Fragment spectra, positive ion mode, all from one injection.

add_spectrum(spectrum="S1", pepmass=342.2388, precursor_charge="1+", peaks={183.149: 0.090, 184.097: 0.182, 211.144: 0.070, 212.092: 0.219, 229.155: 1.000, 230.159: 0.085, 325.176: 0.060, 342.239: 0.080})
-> diprotin A, CCC(C)C(N)C(=O)N1CCCC1C(=O)NC(C(=O)O)C(C)CC or a close isomer (C17H31N3O4, [M+H]+). Retention 3.0 min.
Fragment ions: 342.239 C17H32N3O4+ (precursor); 229.155 C11H21N2O3+; 212.092 C10H14NO4+; 211.144 C11H19N2O2+; 184.097 C9H14NO3+; 183.149 C10H19N2O+
Candidates for C17H31N3O4 [M+H]+, with the chance of each: diprotin A, CCC(C)C(N)C(=O)N1CCCC1C(=O)NC(C(=O)O)C(C)CC 0.39; Ile-Pro-Leu, CCC(C)C(N)C(=O)N1CCCC1C(=O)NC(CC(C)C)C(=O)O 0.06; Leu-Pro-Ile, CCC(C)C(NC(=O)C1CCCN1C(=O)C(N)CC(C)C)C(=O)O 0.05; something else 0.50

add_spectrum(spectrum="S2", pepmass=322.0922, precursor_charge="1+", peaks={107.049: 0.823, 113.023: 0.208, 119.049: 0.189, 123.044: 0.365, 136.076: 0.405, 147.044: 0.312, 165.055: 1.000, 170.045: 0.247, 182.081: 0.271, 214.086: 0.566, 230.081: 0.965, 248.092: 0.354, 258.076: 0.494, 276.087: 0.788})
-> The ion is C15H16NO7+. Likely class: Carboxylic acids and derivatives. Retention 3.1 min.
Fragment ions: 276.087 C14H14NO5+ loss of CH2O2; 258.076 C14H12NO4+ loss of CH2O2 + H2O; 248.092 C13H14NO4+ loss of C2H2O3; 230.081 C13H12NO3+ loss of C2H4O4; 214.086 C13H12NO2+; 182.081 C9H12NO3+; 170.045 C7H8NO4+; 165.055 C9H9O3+; 147.044 C9H7O2+; 136.076 C8H10NO+; 123.044 C7H7O2+; 119.049 C8H7O+; 113.023 C5H5O3+; 107.049 C7H7O+

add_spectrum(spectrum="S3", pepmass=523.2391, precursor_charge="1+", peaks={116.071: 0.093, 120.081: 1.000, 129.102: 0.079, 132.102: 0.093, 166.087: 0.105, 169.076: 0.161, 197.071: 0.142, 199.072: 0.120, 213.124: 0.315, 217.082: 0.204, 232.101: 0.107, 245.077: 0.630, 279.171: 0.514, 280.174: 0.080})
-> C24H35N4O9+; most likely C24H34N4O9 as [M+H]+. No structure assigned. Retention 3.1 min.
Fragment ions: 279.171 C15H23N2O3+; 245.077 C9H13N2O6+; 217.082 C8H13N2O5+; 213.124 C10H17N2O3+; 199.072 C8H11N2O4+; 197.071 C12H9N2O+; 169.076 C11H9N2+; 166.087 C9H12NO2+; 132.102 C6H14NO2+; 116.071 C5H10NO2+

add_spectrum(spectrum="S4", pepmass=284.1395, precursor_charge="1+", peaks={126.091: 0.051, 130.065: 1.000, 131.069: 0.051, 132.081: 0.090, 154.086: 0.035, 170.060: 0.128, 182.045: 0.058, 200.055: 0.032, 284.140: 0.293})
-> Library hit: cyclo(L-Trp-L-Pro); C16H17N3O2; [M+H]+; O=C1NC(Cc2c[nH]c3ccccc23)C(=O)N2CCCC12. Retention 3.1 min.
Fragment ions: 284.140 C16H18N3O2+ (precursor); 170.060 C11H8NO+; 132.081 C9H10N+ (*Cc1c[nH]c2ccccc12); 130.065 C9H8N+ indolylmethyl (quinolinium)

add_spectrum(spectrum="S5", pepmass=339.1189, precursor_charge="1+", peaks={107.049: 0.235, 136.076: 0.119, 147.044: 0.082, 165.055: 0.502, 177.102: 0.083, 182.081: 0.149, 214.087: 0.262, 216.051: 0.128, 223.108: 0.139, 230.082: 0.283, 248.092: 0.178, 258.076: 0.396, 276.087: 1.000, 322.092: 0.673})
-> The ion is C15H19N2O7+. Likely class: Carboxylic acids and derivatives. Retention 3.1 min.
Fragment ions: 322.092 C15H16NO7+ loss of NH3; 276.087 C14H14NO5+ loss of CH5NO2; 258.076 C14H12NO4+ loss of CH7NO3; 248.092 C13H14NO4+ loss of C2H5NO3; 230.082 C13H12NO3+; 223.108 C11H15N2O3+; 216.051 C8H10NO6+; 214.087 C13H12NO2+; 182.081 C9H12NO3+; 177.102 C10H13N2O+; 165.055 C9H9O3+; 147.044 C9H7O2+; 136.076 C8H10NO+; 107.049 C7H7O+

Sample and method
Species: Lysinibacillus sp. BK089
Mass spectrometer: Q Exactive
Sample: method: C18 reverse phase, positive mode, Q Exactive; medium: R2A; extract: methanol-water (1:1); material: culture supernatant; strain: Lysinibacillus sp. BK089
Data set: Populus trees 153 microbial isolates
Keywords: Populus tree, Plant-microbiome
MassIVE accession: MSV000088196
